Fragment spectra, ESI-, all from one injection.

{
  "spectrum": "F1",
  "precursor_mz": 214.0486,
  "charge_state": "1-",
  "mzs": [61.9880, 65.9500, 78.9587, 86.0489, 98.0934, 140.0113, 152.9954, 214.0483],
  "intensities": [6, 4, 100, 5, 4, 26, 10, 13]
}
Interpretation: The ion is C5H13NO6P-. Likely class: Glycerophospholipids. RT = 7.0 min Collision energy 35.
Peak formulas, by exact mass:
78.9587 O3P-
140.0113 C2H7NO4P- (C3H6O2 lost)
152.9954 C3H6O5P- (C2H7NO lost)
214.0483 precursor

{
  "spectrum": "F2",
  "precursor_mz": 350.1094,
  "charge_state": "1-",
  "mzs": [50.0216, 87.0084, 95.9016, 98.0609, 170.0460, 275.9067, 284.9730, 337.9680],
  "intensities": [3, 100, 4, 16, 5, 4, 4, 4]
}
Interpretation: Likely formula C13H21NO10 ([M-H]-, ion C13H20NO10-). Likely class: Organooxygen compounds. RT = 6.9 min Collision energy 35.
Candidates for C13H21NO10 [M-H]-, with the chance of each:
N-Acetyl-9-O-acetylneuraminic acid, CC(=O)NC1C(O)CC(O)(C(=O)O)OC1C(O)C(O)COC(C)=O, p=49%
7-O-Acetyl-N-acetylneuraminic acid, CC(=O)NC1C(O)CC(O)(C(=O)O)OC1C(OC(C)=O)C(O)CO, p=11%
CC(=O)NC1C(OC(C)=O)CC(O)(C(=O)O)OC1C(O)C(O)CO, p=6%
CC(=O)NC1C(O)CC(O)(C(=O)O)OC1C(O)C(CO)OC(C)=O, p=4%
not listed, p=30%
Peak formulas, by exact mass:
87.0084 C3H3O3-
98.0609 C5H8NO-
170.0460 C7H8NO4-

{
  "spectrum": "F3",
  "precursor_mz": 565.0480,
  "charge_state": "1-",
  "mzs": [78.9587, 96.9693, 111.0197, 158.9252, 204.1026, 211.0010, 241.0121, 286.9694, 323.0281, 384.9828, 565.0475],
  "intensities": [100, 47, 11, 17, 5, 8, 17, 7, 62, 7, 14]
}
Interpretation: [M-H]- of Uridine diphosphate glucose (C15H24N2O17P2); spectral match. OC1C(CO)OC(OP(=O)(O)OP(=O)(O)OCC2OC(n3ccc(O)nc3=O)C(O)C2O)C(O)C1O No standard was run, so an isomer is possible. (Pyrimidine nucleotides). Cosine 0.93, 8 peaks. RT = 7.0 min Collision energy 35.
Peak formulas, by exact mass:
78.9587 O3P-
96.9693 H2O4P-
111.0197 C4H3N2O2-
211.0010 C5H8O7P-
241.0121 C6H10O8P-
323.0281 C9H12N2O9P-
384.9828 C9H11N2O11P2-
565.0475 precursor

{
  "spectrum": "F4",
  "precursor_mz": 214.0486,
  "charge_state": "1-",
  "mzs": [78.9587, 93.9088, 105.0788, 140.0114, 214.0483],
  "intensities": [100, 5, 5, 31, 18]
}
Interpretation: The ion is C5H13NO6P-. RT = 7.1 min Collision energy 35.
Peak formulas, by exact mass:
78.9587 O3P-
140.0114 C2H7NO4P- (C3H6O2 lost)
214.0483 precursor

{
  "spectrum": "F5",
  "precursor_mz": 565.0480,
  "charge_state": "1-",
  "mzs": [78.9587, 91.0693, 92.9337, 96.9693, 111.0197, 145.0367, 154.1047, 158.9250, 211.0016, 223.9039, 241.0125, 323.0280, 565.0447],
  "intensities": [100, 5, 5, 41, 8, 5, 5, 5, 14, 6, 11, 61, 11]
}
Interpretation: Putatively Uridine diphosphate glucose (C15H24N2O17P2, [M-H]-): O=c1nc(O)ccn1C1OC(COP(=O)(O)OP(=O)(O)OC2OC(CO)C(O)C(O)C2O)C(O)C1O Isomers are not excluded. Class: Pyrimidine nucleotides. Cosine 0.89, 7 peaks. RT = 6.9 min Collision energy 35.
Peak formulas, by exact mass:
78.9587 O3P-
96.9693 H2O4P-
111.0197 C4H3N2O2-
211.0016 C5H8O7P-
323.0280 C9H12N2O9P-
565.0447 precursor

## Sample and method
Species: Homo sapiens
Mass spectrometer: Thermo Fusion Tribrid Orbitrap
Study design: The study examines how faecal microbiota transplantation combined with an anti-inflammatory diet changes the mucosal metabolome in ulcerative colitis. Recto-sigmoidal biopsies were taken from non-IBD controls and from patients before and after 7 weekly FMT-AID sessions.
Material: colon biopsy
Treatment: none (non-IBD control)
Clinical group: non-IBD control
Run details: chromatography: Reversed phase; ACQUITY UPLC CSH C18 (100 x 1 mm, 1.7 um); factor: Control
Title: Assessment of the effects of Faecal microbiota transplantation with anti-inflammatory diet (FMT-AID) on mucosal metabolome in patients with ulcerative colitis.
